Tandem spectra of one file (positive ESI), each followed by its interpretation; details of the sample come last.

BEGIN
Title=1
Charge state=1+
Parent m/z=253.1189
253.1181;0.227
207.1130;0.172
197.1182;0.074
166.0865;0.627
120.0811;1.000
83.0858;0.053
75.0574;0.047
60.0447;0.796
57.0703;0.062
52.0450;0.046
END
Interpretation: Assigned ions: 207.1130 C11H15N2O2+, 197.1182 C11H17O3+, 166.0865 C9H12NO2+, 120.0811 C8H10N+, 60.0447 C2H6NO+, 57.0703 C4H9+. Ser-phe, NC(CO)C(=O)NC(Cc1ccccc1)C(=O)O or a close isomer (C12H16N2O4, [M+H]+). Estimated probability 0.92. Elutes at 3.0 min.
Candidates for C12H16N2O4 [M+H]+, with the chance of each: Ser-phe, NC(CO)C(=O)NC(Cc1ccccc1)C(=O)O 92%; not listed 8%

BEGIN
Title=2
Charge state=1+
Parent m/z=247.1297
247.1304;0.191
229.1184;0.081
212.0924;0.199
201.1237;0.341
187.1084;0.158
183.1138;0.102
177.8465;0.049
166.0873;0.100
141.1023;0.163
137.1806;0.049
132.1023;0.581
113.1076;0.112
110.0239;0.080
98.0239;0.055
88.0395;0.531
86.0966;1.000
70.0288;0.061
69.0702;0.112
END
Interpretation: Diagnostic: 86.0966 leucine/isoleucine immonium. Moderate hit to aspartylleucine, CC(C)CC(NC(=O)C(N)CC(=O)O)C(=O)O; C10H18N2O5 as [M+H]+. The formula is firmer than the structure. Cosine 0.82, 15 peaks. Elutes at 2.8 min.

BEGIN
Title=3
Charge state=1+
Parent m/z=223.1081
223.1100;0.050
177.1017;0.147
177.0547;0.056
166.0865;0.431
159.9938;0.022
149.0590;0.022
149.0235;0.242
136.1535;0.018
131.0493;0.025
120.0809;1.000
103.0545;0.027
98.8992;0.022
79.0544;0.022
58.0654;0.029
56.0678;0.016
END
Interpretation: Neutral losses: CH2O2 (formic acid (or H2O + CO)) to 177.1017. Characteristic ions: 120.0809 phenylalanine immonium. C11H14N2O3, [M+H]+: Glycyl-L-phenylalanine or an isomer (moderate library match). C(=O)(O)C(Cc1ccccc1)NC(=O)CN. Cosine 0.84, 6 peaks. Elutes at 3.0 min.

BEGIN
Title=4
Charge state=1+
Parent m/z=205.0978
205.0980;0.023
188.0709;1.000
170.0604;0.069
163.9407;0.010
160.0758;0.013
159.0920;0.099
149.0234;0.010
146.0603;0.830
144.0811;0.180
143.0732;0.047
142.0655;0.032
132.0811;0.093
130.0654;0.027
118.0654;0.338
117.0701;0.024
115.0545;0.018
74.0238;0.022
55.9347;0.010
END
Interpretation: Peaks explained: 188.0709 C11H10NO2+, 146.0603 C9H8NO+. Level 2: Tryptophan | C11H12N2O2 | [M+H]+ | NC(Cc1c[nH]c2ccccc12)C(=O)O The isomer O=C(O)CNCc1c[nH]c2ccccc12 fits about as well. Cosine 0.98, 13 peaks. Elutes at 3.1 min.

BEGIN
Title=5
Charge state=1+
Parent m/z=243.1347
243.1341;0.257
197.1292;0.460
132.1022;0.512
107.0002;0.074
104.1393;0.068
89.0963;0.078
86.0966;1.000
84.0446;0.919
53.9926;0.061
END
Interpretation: Fragments: 197.1292 C10H17N2O2+, 132.1022 C6H14NO2+, 89.0963 C5H13O+, 86.0966 C5H12N+, 84.0446 C4H6NO+. Composition C11H19N2O4+; not identified further. Likely class: Carboxylic acids and derivatives. Estimated probability 1.00. Elutes at 2.8 min.

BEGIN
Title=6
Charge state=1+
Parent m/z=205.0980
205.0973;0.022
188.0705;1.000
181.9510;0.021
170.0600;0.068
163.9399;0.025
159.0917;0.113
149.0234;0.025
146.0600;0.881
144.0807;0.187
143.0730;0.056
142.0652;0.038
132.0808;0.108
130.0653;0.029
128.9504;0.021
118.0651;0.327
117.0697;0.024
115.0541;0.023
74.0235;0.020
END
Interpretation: Putatively Tryptophan (C11H12N2O2, [M+H]+): NC(Cc1c[nH]c2ccccc12)C(=O)O. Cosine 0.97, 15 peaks. Elutes at 2.9 min.

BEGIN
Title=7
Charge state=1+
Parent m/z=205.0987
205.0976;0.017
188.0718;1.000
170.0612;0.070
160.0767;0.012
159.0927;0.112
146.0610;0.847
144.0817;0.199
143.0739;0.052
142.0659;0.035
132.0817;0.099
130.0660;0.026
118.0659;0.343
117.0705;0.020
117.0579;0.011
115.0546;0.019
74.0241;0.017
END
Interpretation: The precursor loses H3N (ammonia) to 188.0718. C11H12N2O2, seen as [M+H]+. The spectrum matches Tryptophan, NC(Cc1c[nH]c2ccccc12)C(=O)O (MSI level 2). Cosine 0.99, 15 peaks. Elutes at 3.1 min.

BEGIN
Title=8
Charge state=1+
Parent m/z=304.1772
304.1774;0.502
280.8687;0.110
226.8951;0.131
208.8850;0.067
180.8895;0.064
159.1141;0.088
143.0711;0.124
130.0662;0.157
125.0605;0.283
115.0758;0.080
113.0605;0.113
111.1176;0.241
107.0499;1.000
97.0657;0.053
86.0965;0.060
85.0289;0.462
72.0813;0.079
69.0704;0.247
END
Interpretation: [M+H]+ of CAR 7:1;O2, C14H25NO6 (rule-based lipid annotation). Elutes at 3.1 min.

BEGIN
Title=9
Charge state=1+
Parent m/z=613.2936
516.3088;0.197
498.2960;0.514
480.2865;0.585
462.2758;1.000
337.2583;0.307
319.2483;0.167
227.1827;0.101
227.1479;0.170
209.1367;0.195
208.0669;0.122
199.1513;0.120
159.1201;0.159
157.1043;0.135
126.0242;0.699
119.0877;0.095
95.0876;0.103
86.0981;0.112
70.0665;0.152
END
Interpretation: No annotation. Elutes at 4.5 min.

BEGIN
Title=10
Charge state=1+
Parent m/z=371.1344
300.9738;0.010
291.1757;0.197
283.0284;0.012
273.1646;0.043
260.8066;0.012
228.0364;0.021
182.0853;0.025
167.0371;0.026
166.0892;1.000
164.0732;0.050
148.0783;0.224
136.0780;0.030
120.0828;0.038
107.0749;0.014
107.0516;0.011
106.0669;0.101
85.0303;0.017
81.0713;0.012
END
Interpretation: No annotation. Elutes at 4.5 min.

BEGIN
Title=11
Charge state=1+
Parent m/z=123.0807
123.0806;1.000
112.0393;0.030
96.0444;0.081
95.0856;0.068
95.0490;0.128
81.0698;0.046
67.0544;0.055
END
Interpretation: Ion C8H11O+, likely [M+H]+ of C8H10O; structure open. Estimated probability 0.94. Elutes at 2.9 min.
Candidates for C8H10O [M+H]+, with the chance of each: 4-Ethylphenol, CCc1ccc(O)cc1 33%; 2-Ethylphenol, CCc1ccccc1O 5%; 3-Ethylphenol, CCc1cccc(O)c1 5%; not listed 57%

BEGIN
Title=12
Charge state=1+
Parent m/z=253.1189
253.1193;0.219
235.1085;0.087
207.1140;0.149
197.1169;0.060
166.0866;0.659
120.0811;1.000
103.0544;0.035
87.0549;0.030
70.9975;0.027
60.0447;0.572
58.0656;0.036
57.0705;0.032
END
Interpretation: Peaks explained: 207.1140 C11H15N2O2+, 166.0866 C9H12NO2+, 120.0811 C8H10N+, 60.0447 C2H6NO+. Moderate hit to Ser-phe, NC(CO)C(=O)NC(Cc1ccccc1)C(=O)O; C12H16N2O4 as [M+H]+. The formula is firmer than the structure. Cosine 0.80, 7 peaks. Elutes at 3.0 min.

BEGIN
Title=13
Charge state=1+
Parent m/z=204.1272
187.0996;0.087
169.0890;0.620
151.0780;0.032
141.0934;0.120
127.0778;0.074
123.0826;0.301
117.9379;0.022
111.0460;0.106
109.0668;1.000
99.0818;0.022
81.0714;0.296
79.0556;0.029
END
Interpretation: No confident match or formula. Elutes at 3.8 min.

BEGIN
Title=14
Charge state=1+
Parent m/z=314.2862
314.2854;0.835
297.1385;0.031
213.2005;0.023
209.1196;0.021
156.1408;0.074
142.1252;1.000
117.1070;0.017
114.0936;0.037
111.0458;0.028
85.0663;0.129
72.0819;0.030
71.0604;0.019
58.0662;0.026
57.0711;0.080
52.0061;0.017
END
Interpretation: Unassigned. Elutes at 4.4 min.

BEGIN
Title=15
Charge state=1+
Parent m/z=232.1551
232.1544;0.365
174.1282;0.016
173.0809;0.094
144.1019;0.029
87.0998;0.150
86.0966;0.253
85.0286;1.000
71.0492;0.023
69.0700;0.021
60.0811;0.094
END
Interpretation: Lipid CAR 4:0 (C11H22NO4, [M]+), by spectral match. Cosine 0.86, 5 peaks. Elutes at 3.0 min.

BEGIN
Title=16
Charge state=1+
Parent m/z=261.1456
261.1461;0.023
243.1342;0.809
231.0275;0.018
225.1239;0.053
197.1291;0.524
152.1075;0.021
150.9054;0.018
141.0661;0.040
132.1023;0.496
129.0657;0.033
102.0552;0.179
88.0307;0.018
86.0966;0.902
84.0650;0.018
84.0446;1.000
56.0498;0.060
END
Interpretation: Ion C11H21N2O5+, likely [M+H]+ of C11H20N2O5; structure open. Estimated probability 0.98. Elutes at 2.8 min.
Candidates for C11H20N2O5 [M+H]+, with the chance of each: glutamylisoleucine, CCC(C)C(NC(=O)C(N)CCC(=O)O)C(=O)O 43%; Glu-Leu, CC(C)CC(NC(=O)C(N)CCC(=O)O)C(=O)O 3%; gamma-Glu-Ile, CCC(C)C(NC(=O)CCC(N)C(=O)O)C(=O)O 3%; not listed 51%

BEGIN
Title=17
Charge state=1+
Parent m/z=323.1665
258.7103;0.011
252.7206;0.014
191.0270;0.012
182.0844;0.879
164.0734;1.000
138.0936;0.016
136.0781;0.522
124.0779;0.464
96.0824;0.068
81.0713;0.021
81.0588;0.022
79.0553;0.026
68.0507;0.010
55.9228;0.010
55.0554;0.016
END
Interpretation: Unknown. Elutes at 4.2 min.

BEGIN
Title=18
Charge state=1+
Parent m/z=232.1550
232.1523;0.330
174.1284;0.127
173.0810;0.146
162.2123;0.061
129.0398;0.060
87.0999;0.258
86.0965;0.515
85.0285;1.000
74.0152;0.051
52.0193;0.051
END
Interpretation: Composition C11H22NO4+; not identified further. Likely class: Fatty Acyls. Estimated probability 1.00. Elutes at 2.8 min.

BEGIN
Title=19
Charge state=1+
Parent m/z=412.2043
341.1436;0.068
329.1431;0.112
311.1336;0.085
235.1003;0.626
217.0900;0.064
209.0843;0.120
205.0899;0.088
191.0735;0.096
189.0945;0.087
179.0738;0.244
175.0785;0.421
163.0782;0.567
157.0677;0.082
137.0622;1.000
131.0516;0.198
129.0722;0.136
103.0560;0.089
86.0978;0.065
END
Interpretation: Unassigned. Elutes at 3.9 min.

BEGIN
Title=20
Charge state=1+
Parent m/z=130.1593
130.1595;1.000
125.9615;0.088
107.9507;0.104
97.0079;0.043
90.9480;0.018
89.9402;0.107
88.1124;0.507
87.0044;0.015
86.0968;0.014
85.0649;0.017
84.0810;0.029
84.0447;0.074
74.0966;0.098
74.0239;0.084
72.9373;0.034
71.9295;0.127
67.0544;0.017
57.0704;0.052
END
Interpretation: Peaks explained: 88.1124 C5H14N+, 74.0966 C4H12N+. Composition C8H20N+; not identified further. Estimated probability 0.98. Elutes at 2.9 min.

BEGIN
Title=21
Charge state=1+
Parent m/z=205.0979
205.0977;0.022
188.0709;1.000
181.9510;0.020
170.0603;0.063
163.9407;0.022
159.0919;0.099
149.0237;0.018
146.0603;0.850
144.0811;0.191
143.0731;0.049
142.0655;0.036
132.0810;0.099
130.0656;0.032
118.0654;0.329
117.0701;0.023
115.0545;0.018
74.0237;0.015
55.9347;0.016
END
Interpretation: The precursor loses H3N (ammonia) to 188.0709. [M+H]+, C11H12N2O2, c1(CC(N)C(=O)O)c[nH]c2ccccc12, Tryptophan [level 2]. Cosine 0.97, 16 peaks. Elutes at 3.0 min.

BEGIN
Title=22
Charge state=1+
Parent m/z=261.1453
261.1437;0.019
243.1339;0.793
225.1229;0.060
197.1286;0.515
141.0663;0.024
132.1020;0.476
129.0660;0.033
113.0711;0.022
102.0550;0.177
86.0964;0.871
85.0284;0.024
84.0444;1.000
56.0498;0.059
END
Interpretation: Ion C11H21N2O5+, likely [M+H]+ of C11H20N2O5; structure open. Estimated probability 0.98. Elutes at 2.9 min.
Candidates for C11H20N2O5 [M+H]+, with the chance of each: glutamylisoleucine, CCC(C)C(NC(=O)C(N)CCC(=O)O)C(=O)O 43%; Glu-Leu, CC(C)CC(NC(=O)C(N)CCC(=O)O)C(=O)O 3%; gamma-Glu-Ile, CCC(C)C(NC(=O)CCC(N)C(=O)O)C(=O)O 3%; not listed 51%

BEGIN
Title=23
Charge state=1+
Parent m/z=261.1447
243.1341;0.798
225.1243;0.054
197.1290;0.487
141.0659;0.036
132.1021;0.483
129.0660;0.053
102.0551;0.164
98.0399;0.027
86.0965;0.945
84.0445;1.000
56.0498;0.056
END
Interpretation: Ion C11H21N2O5+, likely [M+H]+ of C11H20N2O5; structure open. Estimated probability 0.98. Elutes at 2.8 min.
Candidates for C11H20N2O5 [M+H]+, with the chance of each: glutamylisoleucine, CCC(C)C(NC(=O)C(N)CCC(=O)O)C(=O)O 43%; Glu-Leu, CC(C)CC(NC(=O)C(N)CCC(=O)O)C(=O)O 3%; gamma-Glu-Ile, CCC(C)C(NC(=O)CCC(N)C(=O)O)C(=O)O 3%; not listed 51%

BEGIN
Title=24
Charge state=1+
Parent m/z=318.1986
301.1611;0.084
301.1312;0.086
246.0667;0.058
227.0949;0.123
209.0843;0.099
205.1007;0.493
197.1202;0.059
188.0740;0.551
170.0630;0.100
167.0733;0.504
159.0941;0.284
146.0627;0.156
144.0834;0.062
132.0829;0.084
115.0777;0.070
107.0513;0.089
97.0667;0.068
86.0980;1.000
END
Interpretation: Not annotated. Elutes at 4.2 min.

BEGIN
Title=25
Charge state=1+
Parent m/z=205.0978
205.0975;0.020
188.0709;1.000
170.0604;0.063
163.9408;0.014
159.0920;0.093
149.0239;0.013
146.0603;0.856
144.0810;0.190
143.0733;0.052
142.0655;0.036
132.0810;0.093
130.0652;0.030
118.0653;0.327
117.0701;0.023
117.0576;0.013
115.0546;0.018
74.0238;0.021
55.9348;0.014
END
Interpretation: [M+H]+, C11H12N2O2, NC(Cc1c[nH]c2ccccc12)C(=O)O, Tryptophan [level 2]. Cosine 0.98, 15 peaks. Elutes at 3.0 min.

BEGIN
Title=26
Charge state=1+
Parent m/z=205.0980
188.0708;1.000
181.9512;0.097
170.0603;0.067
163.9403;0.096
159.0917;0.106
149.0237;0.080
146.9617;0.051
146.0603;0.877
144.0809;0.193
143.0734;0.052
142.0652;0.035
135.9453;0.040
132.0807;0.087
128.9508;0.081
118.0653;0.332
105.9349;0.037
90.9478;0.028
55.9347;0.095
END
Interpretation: Neutral losses: H3N (ammonia) to 188.0708, CH2O2 (formic acid (or H2O + CO)) to 159.0917. Marker ions: 159.0917 tryptophan immonium. Tryptophan, C11H12N2O2, [M+H]+, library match (level 2). SMILES c1ccc2c(CC(N)C(=O)O)c[nH]c2c1. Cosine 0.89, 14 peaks. Elutes at 2.8 min.

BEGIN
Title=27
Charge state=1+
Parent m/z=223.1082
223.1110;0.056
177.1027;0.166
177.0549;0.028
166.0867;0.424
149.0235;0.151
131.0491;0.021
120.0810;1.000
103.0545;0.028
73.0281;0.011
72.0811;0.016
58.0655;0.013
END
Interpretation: Peaks explained: 177.1027 C10H13N2O+, 166.0867 C9H12NO2+, 120.0810 C8H10N+. [M+H]+, C11H14N2O3, c1(CC(NC(=O)CN)C(=O)O)ccccc1, Glycyl-L-phenylalanine [level 2]. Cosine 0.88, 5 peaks. Elutes at 3.0 min.

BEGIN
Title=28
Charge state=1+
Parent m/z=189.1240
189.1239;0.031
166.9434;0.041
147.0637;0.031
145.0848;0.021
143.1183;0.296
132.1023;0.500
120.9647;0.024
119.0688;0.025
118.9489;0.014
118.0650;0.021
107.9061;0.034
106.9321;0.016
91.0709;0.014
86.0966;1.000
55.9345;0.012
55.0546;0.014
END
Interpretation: Assigned ions: 143.1183 C7H15N2O+, 132.1023 C6H14NO2+, 86.0966 C5H12N+. Ion C8H17N2O3+, likely [M+H]+ of C8H16N2O3; structure open. Estimated probability 0.96. Elutes at 2.8 min.
Candidates for C8H16N2O3 [M+H]+, with the chance of each: Gly-Ile, CCC(C)C(NC(=O)CN)C(=O)O 15%; Gly-Leu, CC(C)CC(NC(=O)CN)C(=O)O 12%; not listed 73%

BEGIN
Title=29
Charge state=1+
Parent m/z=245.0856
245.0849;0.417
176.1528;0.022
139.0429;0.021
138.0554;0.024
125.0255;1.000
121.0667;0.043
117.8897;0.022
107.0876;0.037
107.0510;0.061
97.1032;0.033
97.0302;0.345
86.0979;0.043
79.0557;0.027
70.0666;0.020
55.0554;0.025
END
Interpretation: No confident match or formula. Elutes at 4.5 min.

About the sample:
Source: Mus musculus
Instrument: Q Exactive
Project: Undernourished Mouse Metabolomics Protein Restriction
Tags: mouse fecal metabolome, undernourished mice
